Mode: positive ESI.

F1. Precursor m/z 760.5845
760.5828 → 1.00 precursor
184.0728 → 0.24 C5H15NO4P+
758.1603 → 0.07
125.0000 → 0.03 C2H6O4P+
496.3399 → 0.02 C24H51NO7P+
185.0656 → 0.02
185.1691 → 0.01
86.0977 → 0.01
184.8564 → 0.01
504.3459 → 0.01 C26H51NO6P+
Annotation: phosphatidylcholine; PC 34:1; C42H82NO8P; [M+H]+. tR 6.7 min.

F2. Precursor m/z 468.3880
468.3900 → 1.00 precursor
283.1760 → 0.71 C12H27O7+
451.3635 → 0.26 C24H51O7+ (NH3 lost)
133.0856 → 0.15
177.1122 → 0.09
89.0606 → 0.09
239.1486 → 0.02
195.1234 → 0.02
221.1398 → 0.01
282.2793 → 0.01
Annotation: Likely formula C24H50O7 ([M+NH4]+, ion C24H54NO7+). Likely class: Organooxygen compounds. tR 1.6 min.
Chance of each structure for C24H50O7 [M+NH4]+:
- Hexaethylene glycol monododecyl ether, CCCCCCCCCCCCOCCOCCOCCOCCOCCOCCO 0.45
- CCCCCCCCCCC(C)OCCOCCOCCOCCOCCOCCO (in silico) 0.04
- CCCCCCCC(CCCC)OCCOCCOCCOCCOCCOCCO 0.03
- something else 0.48

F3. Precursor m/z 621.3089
621.3110 → 1.00 precursor
565.2455 → 0.18 C29H43O7P2+ (C4H8 lost)
509.1842 → 0.17 C25H35O7P2+
453.1235 → 0.04 C21H27O7P2+
335.1769 → 0.03
223.0510 → 0.02
279.1134 → 0.02
271.2059 → 0.02 C19H27O+
535.2364 → 0.01 C28H41O6P2+ (C5H10O lost)
377.0913 → 0.01 C15H23O7P2+
Annotation: Likely formula C33H50O7P2 ([M+H]+, ion C33H51O7P2+). tR 4.9 min.
Chance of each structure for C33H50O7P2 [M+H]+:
- CC(C)(C)c1ccc(OP2OCC3(CO2)COP(=O)(Oc2ccc(C(C)(C)C)cc2C(C)(C)C)OC3)c(C(C)(C)C)c1 0.30
- CC(C)(C)c1ccc(OP2(=O)OCC3(CO2)COP(=O)(c2ccc(C(C)(C)C)cc2C(C)(C)C)OC3)c(C(C)(C)C)c1 (in silico) 0.04
- something else 0.66

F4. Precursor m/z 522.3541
522.3551 → 1.00 precursor
184.0734 → 0.33 C5H15NO4P+
504.3454 → 0.13 C26H51NO6P+ (H2O lost)
104.1074 → 0.06 C5H14NO+
339.2907 → 0.01 C21H39O3+
125.0002 → 0.01 C2H6O4P+
520.6943 → 0.01
86.0973 → 0.01
258.1115 → 0.01
445.2733 → 0.01
Annotation: Level 3: LPC 18:1 | C26H52NO7P | [M+H]+. tR 1.8 min.

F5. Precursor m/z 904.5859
627.5344 → 1.00 C41H71O4+
904.5906 → 0.18 precursor
887.5663 → 0.17 C47H84O13P+ (NH3 lost)
341.3055 → 0.06 C21H41O3+
Annotation: Likely formula C47H83O13P ([M+NH4]+, ion C47H87NO13P+). Likely class: Glycerophospholipids. tR 5.8 min.

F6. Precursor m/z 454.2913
454.2936 → 1.00 precursor
313.2738 → 0.70 C19H37O3+
436.2839 → 0.20 C21H43NO6P+ (H2O lost)
393.2436 → 0.05
413.2635 → 0.03
282.2804 → 0.03 C18H36NO+
239.2364 → 0.01
155.0104 → 0.01
62.0618 → 0.01
437.3712 → 0.01
Annotation: Lipid: LPE 16:0 (C21H44NO7P, [M+H]+). tR 1.6 min.

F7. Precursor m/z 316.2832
281.2476 → 1.00 C18H33O2+ (H2O + NH3 lost)
299.2582 → 0.53 C18H35O3+ (NH3 lost)
263.2387 → 0.13 C18H31O+ (2 H2O + NH3 lost)
316.2849 → 0.10 precursor
245.2241 → 0.10
253.2510 → 0.06
267.1961 → 0.04
141.1263 → 0.03
235.2440 → 0.03
81.0711 → 0.03
Annotation: Likely formula C18H34O3 ([M+NH4]+, ion C18H38NO3+). Likely class: Fatty Acyls. tR 1.1 min.
Chance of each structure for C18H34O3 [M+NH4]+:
- 10-Oxooctadecanoic acid, CCCCCCCCC(=O)CCCCCCCCC(=O)O 0.19
- FA 18:1+1O, CCCCCCCCC1OC1CCCCCCCC(=O)O 0.13
- 9-Oxooctadecanoic acid, CCCCCCCCCC(=O)CCCCCCCC(=O)O 0.10
- 8-oxo-octadecanoic acid, CCCCCCCCCCC(=O)CCCCCCC(=O)O 0.03
- 12-Oxooctadecanoic acid, CCCCCCC(=O)CCCCCCCCCCC(=O)O 0.03
- something else 0.52

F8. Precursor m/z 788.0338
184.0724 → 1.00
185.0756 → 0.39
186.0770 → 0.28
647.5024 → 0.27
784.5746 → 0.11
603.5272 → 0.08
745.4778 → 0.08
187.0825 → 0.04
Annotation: No annotation. tR 6.4 min.

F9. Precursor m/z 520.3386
520.3403 → 1.00 precursor
184.0738 → 0.52 C5H15NO4P+
502.3302 → 0.12 C26H49NO6P+ (H2O lost)
104.1080 → 0.04 C5H14NO+
124.9999 → 0.02
86.0988 → 0.01
518.6828 → 0.01
337.2739 → 0.01
258.1122 → 0.01
Annotation: LPC 18:2, C26H50NO7P, [M+H]+; lysophosphatidylcholine by its class-specific fragments. Double-bond position and branching are not determined. tR 1.3 min.

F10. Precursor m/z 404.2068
387.1811 → 1.00 C22H27O6+ (NH3 lost)
105.0709 → 0.79 C8H9+
121.0656 → 0.67 C8H9O+
404.2075 → 0.42 precursor
267.1237 → 0.42 C14H19O5+
147.0657 → 0.17 C6H11O4+
129.0551 → 0.13 C6H9O3+
369.1714 → 0.11 C22H25O5+ (H2O + NH3 lost)
281.1029 → 0.11 C14H17O6+
69.0354 → 0.07
Annotation: Likely formula C22H26O6 ([M+NH4]+, ion C22H30NO6+). tR 0.5 min.
Chance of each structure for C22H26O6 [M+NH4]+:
- Cc1ccc(C2OC3COC(c4ccc(C)cc4)OC3C(C(O)CO)O2)cc1 0.47
- Cc1cccc(C2OC3COC(c4cccc(C)c4)OC3C(C(O)CO)O2)c1 0.06
- Cc1ccccc1C1OC2COC(c3ccccc3C)OC2C(C(O)CO)O1 0.05
- Cc1ccc(C2OCC(C3OC(c4ccc(C)cc4)OC3C(O)CO)O2)cc1 0.04
- something else 0.38

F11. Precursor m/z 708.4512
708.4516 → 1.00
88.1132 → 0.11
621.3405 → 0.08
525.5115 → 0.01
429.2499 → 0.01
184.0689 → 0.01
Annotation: Unassigned. tR 5.3 min.

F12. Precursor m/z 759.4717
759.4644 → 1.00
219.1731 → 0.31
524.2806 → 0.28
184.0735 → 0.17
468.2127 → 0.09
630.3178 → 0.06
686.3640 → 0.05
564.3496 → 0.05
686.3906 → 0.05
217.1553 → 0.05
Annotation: No confident match or formula. tR 3.7 min.

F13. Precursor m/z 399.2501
399.2499 → 1.00 precursor
299.1626 → 0.36 C12H28O6P+ (piece *OP(=O)(OCCOCCCC)OCCOCCCC)
199.0727 → 0.23 C6H16O5P+
85.0295 → 0.09
101.0973 → 0.03
340.2561 → 0.03
57.0722 → 0.02
143.0101 → 0.02 C2H8O5P+
86.0323 → 0.02
264.1285 → 0.01
Annotation: C18H39O7P, seen as [M+H]+; assigned to Tri(butoxyethyl)phosphate, CCCCOCCOP(=O)(OCCOCCCC)OCCOCCCC. Likely class: Organic phosphoric acids and derivatives. tR 1.1 min.
Chance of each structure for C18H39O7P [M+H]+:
- Tri(butoxyethyl)phosphate, CCCCOCCOP(=O)(OCCOCCCC)OCCOCCCC 0.94
- something else 0.06

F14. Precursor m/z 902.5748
625.5198 → 1.00
902.5730 → 0.29 precursor
885.5513 → 0.20 C47H82O13P+ (NH3 lost)
339.2904 → 0.04 C21H39O3+
844.5540 → 0.03
Annotation: Likely formula C47H81O13P ([M+NH4]+, ion C47H85NO13P+). Likely class: Glycerophospholipids. tR 5.4 min.

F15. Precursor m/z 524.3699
524.3706 → 1.00 precursor
184.0729 → 0.41 C5H15NO4P+
506.3615 → 0.34 C26H53NO6P+ (H2O lost)
104.1080 → 0.12 C5H14NO+
341.3054 → 0.04 C21H41O3+
522.7004 → 0.03
124.9995 → 0.03 C2H6O4P+
447.2861 → 0.02 C23H44O6P+ (C3H11NO lost)
258.1110 → 0.02
86.0978 → 0.02
Annotation: [M+H]+ of LPC 18:0, C26H54NO7P (rule-based lipid annotation). Branching and the place of the chain on the backbone are not determined. tR 2.4 min.

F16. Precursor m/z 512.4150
512.4160 → 1.00 precursor
327.2021 → 0.54 C14H31O8+
495.3899 → 0.14 C26H55O8+ (NH3 lost)
133.0862 → 0.13 C6H13O3+
177.1122 → 0.06 C8H17O4+
89.0608 → 0.06
283.1750 → 0.02 C12H27O7+
221.1395 → 0.02
239.1488 → 0.02
510.7832 → 0.01
Annotation: Likely formula C26H54O8 ([M+NH4]+, ion C26H58NO8+). tR 1.6 min.
Chance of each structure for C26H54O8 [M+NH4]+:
- Dodecylheptaglycol, CCCCCCCCCCCCOCCOCCOCCOCCOCCOCCOCCO 0.18
- CCCCCCCCCCC(C)OCCOCCOCCOCCOCCOCCOCCO (in silico) 0.07
- CCCCCCCC(CCCC)OCCOCCOCCOCCOCCOCCOCCO 0.06
- something else 0.69

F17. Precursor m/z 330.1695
149.0235 → 1.00 C8H5O3+
91.0550 → 0.64 C7H7+
313.1442 → 0.64 C19H21O4+ (NH3 lost)
205.0862 → 0.39 C12H13O3+
239.0698 → 0.07
330.1715 → 0.05 precursor
121.0297 → 0.02
281.2110 → 0.02
263.2029 → 0.01
65.0391 → 0.01
Annotation: [M+NH4]+ of C19H20O4: Benzyl butyl phthalate, CCCCOC(=O)c1ccccc1C(=O)OCc1ccccc1, or an isomer much like it. Likely class: Benzene and substituted derivatives. tR 1.1 min.
Chance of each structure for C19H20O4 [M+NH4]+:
- Benzyl butyl phthalate, CCCCOC(=O)c1ccccc1C(=O)OCc1ccccc1 0.99
- something else 0.01

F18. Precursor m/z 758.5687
758.5668 → 1.00 precursor
184.0724 → 0.32 C5H15NO4P+
756.1513 → 0.06
125.0000 → 0.03 C2H6O4P+
496.3396 → 0.02 C24H51NO7P+
184.9609 → 0.02
184.8566 → 0.02
185.1673 → 0.02
86.0976 → 0.01
575.4998 → 0.01
Annotation: PC 34:2, C42H80NO8P, [M+H]+; phosphatidylcholine by its class-specific fragments. tR 6.3 min.

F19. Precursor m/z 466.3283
466.3283 → 1.00 precursor
294.3142 → 0.24 C20H40N+
448.3205 → 0.12 C23H47NO5P+ (H2O lost)
312.3260 → 0.11 C20H42NO+
392.2937 → 0.04 C20H43NO4P+ (C3H6O2 lost)
423.2900 → 0.01
449.3895 → 0.01
449.3653 → 0.01
155.0093 → 0.01
Annotation: Likely formula C23H48NO6P ([M+H]+, ion C23H49NO6P+). Likely class: Glycerophospholipids. tR 2.9 min.

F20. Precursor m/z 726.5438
726.5424 → 1.00 precursor
337.2737 → 0.26 C21H37O3+
339.2897 → 0.25 C21H39O3+
585.5220 → 0.22 C39H69O3+
390.2765 → 0.14 C20H41NO4P+
388.2606 → 0.13 C20H39NO4P+
462.2975 → 0.02 C23H45NO6P+
708.5291 → 0.02 C41H75NO6P+ (H2O lost)
460.2831 → 0.02 C23H43NO6P+
363.2867 → 0.01
Annotation: Likely formula C41H76NO7P ([M+H]+, ion C41H77NO7P+). Likely class: Glycerophospholipids. tR 6.8 min.

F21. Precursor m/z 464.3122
464.3133 → 1.00 precursor
292.3005 → 0.17 C20H38N+
310.3108 → 0.11 C20H40NO+
446.3026 → 0.10 C23H45NO5P+ (H2O lost)
171.1376 → 0.05 C10H19O2+
88.1130 → 0.03 C5H14N+
390.2771 → 0.02 C20H41NO4P+ (C3H6O2 lost)
421.2673 → 0.01
447.3539 → 0.01
345.2055 → 0.01
Annotation: Lipid LPE O-18:2 (C23H46NO6P, [M+H]+); chains and positions are not fixed. tR 2.2 min.

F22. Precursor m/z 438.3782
239.1494 → 1.00 C10H23O6+
438.3793 → 0.73 precursor
421.3530 → 0.52 C23H49O6+ (NH3 lost)
133.0861 → 0.25
89.0609 → 0.15
177.1123 → 0.08
195.1220 → 0.04
151.0966 → 0.03
266.2845 → 0.01
420.2901 → 0.01
Annotation: Likely formula C23H48O6 ([M+NH4]+, ion C23H52NO6+). Likely class: Organooxygen compounds. tR 2.1 min.
Chance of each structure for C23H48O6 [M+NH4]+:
- 2-[2-[2-[2-(2-tridecoxyethoxy)ethoxy]ethoxy]ethoxy]ethanol, CCCCCCCCCCCCCOCCOCCOCCOCCOCCO 0.20
- CCCCCCCCCCCC(C)OCCOCCOCCOCCOCCO (in silico) 0.08
- CC(C)CC(C)CCCC(C)CCOCCOCCOCCOCCOCCO 0.03
- something else 0.69

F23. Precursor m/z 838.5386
697.5175 → 1.00
838.5378 → 0.62 precursor
653.5473 → 0.13 C43H73O4+
780.5549 → 0.06
354.2795 → 0.01
385.2746 → 0.01
835.8593 → 0.01
387.2898 → 0.01
695.2946 → 0.01
652.5367 → 0.01
Annotation: Level 3: PE 44:11 | C49H76NO8P | [M+H]+. Sum composition; the individual chains are not resolved. tR 6.0 min.

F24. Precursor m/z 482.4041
482.4050 → 1.00 precursor
283.1752 → 0.65 C12H27O7+
465.3793 → 0.28 C25H53O7+ (NH3 lost)
133.0861 → 0.15
89.0607 → 0.09
177.1114 → 0.08
239.1486 → 0.02
195.1237 → 0.02
465.1374 → 0.01
283.0512 → 0.01
Annotation: Likely formula C25H52O7 ([M+NH4]+, ion C25H56NO7+). Likely class: Organooxygen compounds. tR 2.1 min.
Chance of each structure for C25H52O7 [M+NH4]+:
- CCCCCCCCCCCCCOCCOCCOCCOCCOCCOCCO 0.22
- CCCCCCCCCCCC(C)OCCOCCOCCOCCOCCOCCO (in silico) 0.10
- something else 0.68

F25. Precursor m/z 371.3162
371.3132 → 1.00 precursor
129.0544 → 0.72 C6H9O3+
259.1915 → 0.25 C14H27O4+ (piece *OC(=O)CCCCC(=O)OCC(CC)CCCC)
111.0437 → 0.23 C6H7O2+
241.1799 → 0.21 C14H25O3+ (piece *C(=O)CCCCC(=O)OCC(CC)CCCC)
147.0644 → 0.20 C6H11O4+
101.0596 → 0.13 C5H9O2+
71.0870 → 0.04
83.0494 → 0.03 C5H7O+
57.0726 → 0.03
Annotation: [M+H]+, C22H42O4, CCCCC(CC)COC(=O)CCCCC(=O)OCC(CC)CCCC, Di(2-ethylhexyl) adipate [level 2]. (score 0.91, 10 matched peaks). tR 4.1 min.

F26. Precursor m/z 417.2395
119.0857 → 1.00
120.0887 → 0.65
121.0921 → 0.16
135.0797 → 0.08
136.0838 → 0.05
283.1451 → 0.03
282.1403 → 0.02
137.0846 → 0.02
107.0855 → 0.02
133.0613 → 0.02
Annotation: Unknown. tR 0.6 min.

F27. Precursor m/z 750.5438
387.2887 → 1.00 C25H39O3+
750.5413 → 0.87 precursor
364.2607 → 0.66 C18H39NO4P+
609.5235 → 0.56 C41H69O3+
361.2734 → 0.15 C23H37O3+
510.2983 → 0.13 C27H45NO6P+
390.2760 → 0.10 C20H41NO4P+
732.5302 → 0.08 C43H75NO6P+ (H2O lost)
279.2684 → 0.07 C19H35O+
266.2836 → 0.05 C18H36N+
Annotation: Likely formula C43H76NO7P ([M+H]+, ion C43H77NO7P+). Likely class: Glycerophospholipids. tR 6.7 min.

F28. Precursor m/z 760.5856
760.5831 → 1.00 precursor
619.4720 → 0.22 C34H68O7P+
184.0723 → 0.14 C5H15NO4P+
575.4966 → 0.03
385.2727 → 0.01
702.5481 → 0.01
702.4960 → 0.01
577.4731 → 0.01
754.5459 → 0.01
701.4590 → 0.01
Annotation: Fragments are those of a phosphatidylcholine. Mass fits PC 34:1, C42H82NO8P, as [M+H]+. tR 5.5 min.

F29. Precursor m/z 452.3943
452.3968 → 1.00 precursor
239.1494 → 0.99 C10H23O6+
435.3692 → 0.48 C24H51O6+ (NH3 lost)
133.0857 → 0.21
89.0608 → 0.12
177.1135 → 0.07
195.1232 → 0.03
151.0962 → 0.02
221.1391 → 0.01
434.3054 → 0.01
Annotation: Likely formula C24H50O6 ([M+NH4]+, ion C24H54NO6+). Likely class: Organooxygen compounds. tR 2.5 min.
Chance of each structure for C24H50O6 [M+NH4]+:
- CCCCCCCCCCCCCCOCCOCCOCCOCCOCCO 0.43
- CCCCCCCCCCCCC(C)OCCOCCOCCOCCOCCO (in silico) 0.05
- something else 0.52

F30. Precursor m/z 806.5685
806.5656 → 1.00 precursor
184.0721 → 0.20 C9H12O4+•
803.9969 → 0.07
124.9995 → 0.02 C2H6O4P+
496.3393 → 0.02
185.0643 → 0.02
184.8553 → 0.01
86.0974 → 0.01 C5H12N+
550.3281 → 0.01 C30H49NO6P+
184.9636 → 0.01
Annotation: PC 38:6, C46H80NO8P, [M+H]+; phosphatidylcholine by its class-specific fragments. Sum composition; the individual chains are not resolved. tR 6.2 min.

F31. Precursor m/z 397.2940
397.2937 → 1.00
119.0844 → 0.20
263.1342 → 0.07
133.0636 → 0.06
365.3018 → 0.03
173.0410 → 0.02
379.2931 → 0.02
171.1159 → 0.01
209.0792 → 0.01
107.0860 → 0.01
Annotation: Unassigned. tR 2.5 min.

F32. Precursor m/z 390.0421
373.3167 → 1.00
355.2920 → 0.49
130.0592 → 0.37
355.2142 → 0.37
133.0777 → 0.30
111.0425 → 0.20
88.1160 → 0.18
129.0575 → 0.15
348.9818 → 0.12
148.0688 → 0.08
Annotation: No annotation. tR 3.9 min.

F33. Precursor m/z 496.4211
496.4197 → 1.00 precursor
283.1747 → 0.63 C12H27O7+
479.3931 → 0.21 C26H55O7+ (NH3 lost)
133.0851 → 0.13
177.1099 → 0.08
89.0602 → 0.07
195.1223 → 0.02
239.1472 → 0.02
184.0710 → 0.01
221.1377 → 0.01
Annotation: Likely formula C26H54O7 ([M+NH4]+, ion C26H58NO7+). tR 2.4 min.
Chance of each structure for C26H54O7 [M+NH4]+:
- 3,6,9,12,15,18-Hexaoxadotriacontan-1-ol, CCCCCCCCCCCCCCOCCOCCOCCOCCOCCOCCO 0.30
- CCCCCCCCCCCCC(C)OCCOCCOCCOCCOCCOCCO (in silico) 0.07
- something else 0.63

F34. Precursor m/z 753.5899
753.5860 → 1.00 precursor
694.5132 → 0.24 C38H74NNaO6P+ (C3H9N lost)
570.5212 → 0.11
612.5299 → 0.01
388.2816 → 0.01
387.2795 → 0.01
389.2853 → 0.01
386.2782 → 0.01
Annotation: Lipid SM 36:1;O2 (C41H83N2O6P, [M+Na]+); chains and positions are not fixed. tR 6.6 min.

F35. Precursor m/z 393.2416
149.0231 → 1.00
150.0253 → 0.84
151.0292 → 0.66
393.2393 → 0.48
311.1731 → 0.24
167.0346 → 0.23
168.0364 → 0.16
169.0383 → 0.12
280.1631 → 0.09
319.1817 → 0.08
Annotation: No annotation. tR 2.3 min.

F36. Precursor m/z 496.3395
496.3407 → 1.00 precursor
184.0737 → 0.35 C5H15NO4P+
478.3306 → 0.17 C24H49NO6P+ (H2O lost)
104.1080 → 0.08 C5H14NO+
313.2742 → 0.02 C19H37O3+
125.0001 → 0.02 C2H6O4P+
494.7610 → 0.01
86.0976 → 0.01
419.2589 → 0.01
258.1109 → 0.01
Annotation: Lipid: LPC 16:0 (C24H50NO7P, [M+H]+). tR 1.7 min.

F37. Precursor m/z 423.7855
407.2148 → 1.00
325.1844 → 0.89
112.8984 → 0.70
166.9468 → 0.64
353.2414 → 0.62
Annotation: No annotation. tR 0.5 min.

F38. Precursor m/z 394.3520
195.1228 → 1.00 C8H19O5+
377.3272 → 0.73 C21H45O5+ (NH3 lost)
394.3534 → 0.55 precursor
133.0857 → 0.18
89.0613 → 0.16
177.1122 → 0.06
151.0957 → 0.04 C6H15O4+
107.0709 → 0.01
Annotation: Likely formula C21H44O5 ([M+NH4]+, ion C21H48NO5+). Likely class: Organooxygen compounds. tR 2.2 min.
Chance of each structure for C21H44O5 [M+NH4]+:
- 2-[2-[2-(2-tridecoxyethoxy)ethoxy]ethoxy]ethanol, CCCCCCCCCCCCCOCCOCCOCCOCCO 0.26
- 2-[2-[2-[2-(11-methyldodecoxy)ethoxy]ethoxy]ethoxy]ethanol, CC(C)CCCCCCCCCCOCCOCCOCCOCCO 0.03
- something else 0.71

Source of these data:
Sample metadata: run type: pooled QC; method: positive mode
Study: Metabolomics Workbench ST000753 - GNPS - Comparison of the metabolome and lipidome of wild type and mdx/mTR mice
Tags: Metabolomics Workbench, ST000753, MS analysis
